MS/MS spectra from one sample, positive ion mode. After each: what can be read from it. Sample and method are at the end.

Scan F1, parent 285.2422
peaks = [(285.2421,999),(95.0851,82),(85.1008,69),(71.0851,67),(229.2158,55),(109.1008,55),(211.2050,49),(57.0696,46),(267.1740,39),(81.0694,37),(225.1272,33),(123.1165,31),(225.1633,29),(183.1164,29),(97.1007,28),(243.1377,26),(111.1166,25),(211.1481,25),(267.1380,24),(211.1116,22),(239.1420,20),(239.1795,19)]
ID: Main product ions: 95.0851 C7H11+, 85.1008 C6H13+. Composition C17H33O3+; not identified further. It comes off at 9.1 min.

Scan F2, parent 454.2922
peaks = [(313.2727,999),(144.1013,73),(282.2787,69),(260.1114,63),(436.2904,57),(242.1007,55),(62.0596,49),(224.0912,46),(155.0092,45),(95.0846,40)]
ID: Level 3: LPE 16:0 | C21H44NO7P | [M+H]+. It comes off at 9.4 min.

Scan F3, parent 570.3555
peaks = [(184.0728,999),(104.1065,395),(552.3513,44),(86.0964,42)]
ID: Assigned ions: 184.0728 C5H15NO4P+, 104.1065 C5H14NO+, 86.0964 C5H12N+. lysophosphatidylcholine; LPC 22:5; C30H52NO7P; [M+H]+. It comes off at 9.3 min.

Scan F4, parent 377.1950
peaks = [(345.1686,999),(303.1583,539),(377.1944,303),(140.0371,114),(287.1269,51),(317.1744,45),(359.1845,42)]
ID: Likely formula C21H28O6 ([M+H]+, ion C21H29O6+). It comes off at 7.6 min.

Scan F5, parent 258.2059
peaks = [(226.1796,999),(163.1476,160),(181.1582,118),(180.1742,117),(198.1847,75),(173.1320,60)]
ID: Fragments: 226.1796 C13H24NO2+, 163.1476 C12H19+. Likely formula C14H27NO3 ([M+H]+, ion C14H28NO3+). Likely class: Fatty Acyls. It comes off at 8.1 min.
Candidates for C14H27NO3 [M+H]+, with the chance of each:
COC(=O)CCCCCCCCCCCC(N)=O (in silico): 0.09
14-amino-14-oxotetradecanoic acid, NC(=O)CCCCCCCCCCCCC(=O)O (in silico): 0.03
not listed: 0.88

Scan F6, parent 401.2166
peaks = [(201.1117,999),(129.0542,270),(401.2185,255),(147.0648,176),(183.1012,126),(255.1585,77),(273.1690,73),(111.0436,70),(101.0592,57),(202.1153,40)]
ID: Fragments: 201.1117 C10H17O4+, 183.1012 C10H15O3+, 147.0648 C6H11O4+, 129.0542 C6H9O3+. Composition C20H33O8+; not identified further. Likely class: Carboxylic acids and derivatives. It comes off at 8.8 min.

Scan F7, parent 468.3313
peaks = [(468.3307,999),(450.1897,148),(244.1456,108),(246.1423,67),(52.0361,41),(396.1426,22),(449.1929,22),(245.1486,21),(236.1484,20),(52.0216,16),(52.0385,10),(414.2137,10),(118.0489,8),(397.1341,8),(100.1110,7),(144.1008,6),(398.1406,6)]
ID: Main product ions: 236.1484 C10H22NO5+, 118.0489 C4H8NO3+. Level 3: LDGTS 16:3 | C26H45NO6 | [M+H]+. It comes off at 8.4 min.

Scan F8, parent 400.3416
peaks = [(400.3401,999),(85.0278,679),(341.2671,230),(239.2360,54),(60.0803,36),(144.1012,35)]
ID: Fragments: 341.2671 C20H37O4+, 85.0278 C4H5O2+. Composition C23H46NO4+; not identified further. Likely class: Fatty Acyls. It comes off at 9.3 min.

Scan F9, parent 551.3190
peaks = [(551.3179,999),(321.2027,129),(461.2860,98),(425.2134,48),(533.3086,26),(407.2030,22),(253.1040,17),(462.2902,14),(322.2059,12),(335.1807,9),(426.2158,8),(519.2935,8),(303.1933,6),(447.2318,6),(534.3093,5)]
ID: Fragment formulas: 461.2860 C25H42NaO6+, 321.2027 C17H30NaO4+. Likely formula C28H48O9 ([M+Na]+, ion C28H48NaO9+). It comes off at 9.4 min.

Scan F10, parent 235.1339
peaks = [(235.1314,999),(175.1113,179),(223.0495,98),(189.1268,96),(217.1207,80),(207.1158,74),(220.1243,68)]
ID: Fragments: 189.1268 C13H17O+, 175.1113 C12H15O+. Composition C14H19O3+; not identified further. It comes off at 7.8 min.

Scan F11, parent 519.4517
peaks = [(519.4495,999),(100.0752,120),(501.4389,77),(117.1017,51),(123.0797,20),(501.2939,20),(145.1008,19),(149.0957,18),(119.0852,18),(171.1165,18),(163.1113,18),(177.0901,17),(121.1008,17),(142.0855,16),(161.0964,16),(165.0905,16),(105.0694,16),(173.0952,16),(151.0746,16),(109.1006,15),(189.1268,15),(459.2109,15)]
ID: Fragment formulas: 501.4389 C32H57N2O2+, 149.0957 C10H13O+, 145.1008 C11H13+, 123.0797 C8H11O+, 117.1017 C5H13N2O+, 100.0752 C5H10NO+. Best ion formula, uncertain: C32H59N2O3+. It comes off at 7.8 min.

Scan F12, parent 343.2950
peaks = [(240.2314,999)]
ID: Composition C19H39N2O3+; not identified further. Likely class: Carboxylic acids and derivatives. It comes off at 7.6 min.

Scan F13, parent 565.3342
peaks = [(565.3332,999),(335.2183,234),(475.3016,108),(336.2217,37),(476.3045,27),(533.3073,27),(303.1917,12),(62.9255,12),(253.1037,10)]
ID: Fragments: 475.3016 C26H44NaO6+, 335.2183 C18H32NaO4+. Likely formula C29H50O9 ([M+Na]+, ion C29H50NaO9+). It comes off at 10.0 min.

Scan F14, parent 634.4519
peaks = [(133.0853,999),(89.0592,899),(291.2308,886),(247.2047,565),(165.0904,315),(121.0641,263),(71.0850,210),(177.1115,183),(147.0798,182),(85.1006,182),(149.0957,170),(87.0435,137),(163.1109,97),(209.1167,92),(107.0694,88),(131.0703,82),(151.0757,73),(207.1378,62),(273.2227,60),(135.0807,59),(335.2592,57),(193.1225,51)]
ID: Fragments: 133.0853 C6H13O3+, 89.0592 C4H9O2+. Nonoxynol-9, C33H60O10, [M+NH4]+, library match (level 2). SMILES CCCCCCCCCc1ccc(OCCOCCOCCOCCOCCOCCOCCOCCOCCO)cc1. It comes off at 10.0 min.

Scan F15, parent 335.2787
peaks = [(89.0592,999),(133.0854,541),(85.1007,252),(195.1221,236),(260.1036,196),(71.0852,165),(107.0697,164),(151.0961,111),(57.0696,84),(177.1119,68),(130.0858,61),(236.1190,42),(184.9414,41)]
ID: Main product ions: 195.1221 C8H19O5+, 85.1007 C6H13+. Likely formula C18H38O5 ([M+H]+, ion C18H39O5+). Likely class: Organooxygen compounds. It comes off at 9.6 min.
Candidates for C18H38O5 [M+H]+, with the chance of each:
2-[2-[2-(2-decoxyethoxy)ethoxy]ethoxy]ethanol, CCCCCCCCCCOCCOCCOCCOCCO: 0.30
2-[2-[2-[2-(3-methylnonoxy)ethoxy]ethoxy]ethoxy]ethanol, CCCCCCC(C)CCOCCOCCOCCOCCO: 0.07
2-[2-[2-[2-(8-methylnonoxy)ethoxy]ethoxy]ethoxy]ethanol, CC(C)CCCCCCCOCCOCCOCCOCCO: 0.06
2-[2-[2-[2-(7-methylnonoxy)ethoxy]ethoxy]ethoxy]ethanol, CCC(C)CCCCCCOCCOCCOCCOCCO: 0.03
not listed: 0.54

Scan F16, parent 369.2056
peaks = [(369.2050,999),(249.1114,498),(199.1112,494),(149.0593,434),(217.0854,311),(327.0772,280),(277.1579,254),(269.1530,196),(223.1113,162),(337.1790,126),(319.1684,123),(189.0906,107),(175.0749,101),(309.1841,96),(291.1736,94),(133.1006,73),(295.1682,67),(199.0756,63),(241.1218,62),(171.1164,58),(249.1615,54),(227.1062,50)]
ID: Fragments: 277.1579 C20H21O+, 269.1530 C18H21O2+, 249.1114 C14H17O4+, 217.0854 C13H13O3+, 199.1112 C14H15O+, 149.0593 C9H9O2+. Composition C23H29O4+; not identified further. It comes off at 10.1 min.

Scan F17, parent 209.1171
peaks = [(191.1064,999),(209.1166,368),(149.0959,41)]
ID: Fragment formulas: 191.1064 C12H15O2+, 149.0959 C10H13O+. Likely formula C12H16O3 ([M+H]+, ion C12H17O3+). It comes off at 8.6 min.

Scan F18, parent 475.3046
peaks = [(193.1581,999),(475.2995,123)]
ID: Best ion formula, uncertain: C28H43O6+. It comes off at 10.1 min.

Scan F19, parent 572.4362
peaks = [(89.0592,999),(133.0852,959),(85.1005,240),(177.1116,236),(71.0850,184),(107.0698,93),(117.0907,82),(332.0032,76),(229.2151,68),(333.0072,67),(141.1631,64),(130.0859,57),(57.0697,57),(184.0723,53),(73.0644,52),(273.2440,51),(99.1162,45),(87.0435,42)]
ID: Fragments: 177.1116 C8H17O4+, 133.0852 C6H13O3+, 107.0698 C4H11O3+, 89.0592 C4H9O2+, 85.1005 C6H13+, 71.0850 C5H11+. Composition C28H62NO10+; not identified further. Likely class: Organooxygen compounds. It comes off at 9.6 min.

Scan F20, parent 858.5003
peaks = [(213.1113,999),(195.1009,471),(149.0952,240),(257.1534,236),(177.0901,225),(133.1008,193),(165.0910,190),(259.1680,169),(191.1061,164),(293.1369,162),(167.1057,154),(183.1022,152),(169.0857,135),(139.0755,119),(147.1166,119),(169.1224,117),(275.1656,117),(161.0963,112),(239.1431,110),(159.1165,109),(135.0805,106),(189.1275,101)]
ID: Main product ions: 213.1113 C11H17O4+, 195.1009 C11H15O3+. Composition C47H72NO13+; not identified further. It comes off at 10.6 min.

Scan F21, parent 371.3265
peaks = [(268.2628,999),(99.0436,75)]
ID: Assigned ions: 268.2628 C17H34NO+, 99.0436 C5H7O2+. Composition C21H43N2O3+; not identified further. It comes off at 8.6 min.
Candidates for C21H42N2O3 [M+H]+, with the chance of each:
Myristamidopropyl betaine, CCCCCCCCCCCCCC(=O)NCCC[N+](C)(C)CC(=O)[O-]: 0.30
not listed: 0.70

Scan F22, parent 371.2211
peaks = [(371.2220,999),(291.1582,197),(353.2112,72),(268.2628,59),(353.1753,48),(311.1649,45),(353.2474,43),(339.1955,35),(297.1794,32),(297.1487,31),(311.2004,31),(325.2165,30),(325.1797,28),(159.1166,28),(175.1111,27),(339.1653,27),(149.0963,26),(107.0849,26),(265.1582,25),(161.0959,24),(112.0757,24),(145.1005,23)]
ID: Assigned ions: 291.1582 C17H23O4+, 175.1111 C12H15O+, 159.1166 C12H15+. Composition C23H31O4+; not identified further. It comes off at 8.9 min.

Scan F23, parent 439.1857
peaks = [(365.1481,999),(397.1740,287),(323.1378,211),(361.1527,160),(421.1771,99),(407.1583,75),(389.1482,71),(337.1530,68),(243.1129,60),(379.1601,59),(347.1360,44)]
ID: Fragment formulas: 397.1740 C22H25N2O5+, 365.1481 C21H21N2O4+, 361.1527 C22H21N2O3+, 323.1378 C19H19N2O3+. Likely formula C24H26N2O6 ([M+H]+, ion C24H27N2O6+). It comes off at 7.5 min.

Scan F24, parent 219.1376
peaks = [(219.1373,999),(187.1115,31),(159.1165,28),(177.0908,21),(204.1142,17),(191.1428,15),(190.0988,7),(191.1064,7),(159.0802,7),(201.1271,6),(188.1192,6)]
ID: Main product ions: 187.1115 C13H15O+, 177.0908 C11H13O2+, 159.1165 C12H15+. Composition C14H19O2+; not identified further. It comes off at 8.6 min.

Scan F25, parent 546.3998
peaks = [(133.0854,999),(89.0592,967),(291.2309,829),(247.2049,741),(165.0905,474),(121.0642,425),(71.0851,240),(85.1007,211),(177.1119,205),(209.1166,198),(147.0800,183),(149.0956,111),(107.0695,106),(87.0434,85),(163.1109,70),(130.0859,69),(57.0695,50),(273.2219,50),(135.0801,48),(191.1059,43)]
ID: Assigned ions: 291.2309 C19H31O2+, 247.2049 C17H27O+, 165.0905 C10H13O2+. Composition C29H56NO8+; not identified further. Likely class: Benzene and substituted derivatives. It comes off at 10.0 min.

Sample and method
Source given for the study: environmental samples
Instrument: LTQ Orbitrap Elite
Sample: extract: PPL solid-phase extraction; setting: coastal pier, diel sampling; material: seawater dissolved organic matter; method: positive mode DDA LC-MS/MS, LTQ Orbitrap Elite
Data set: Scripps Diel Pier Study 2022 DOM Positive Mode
Tags: DOM, Non-targeted LC-MS/MS, marine, diel
MassIVE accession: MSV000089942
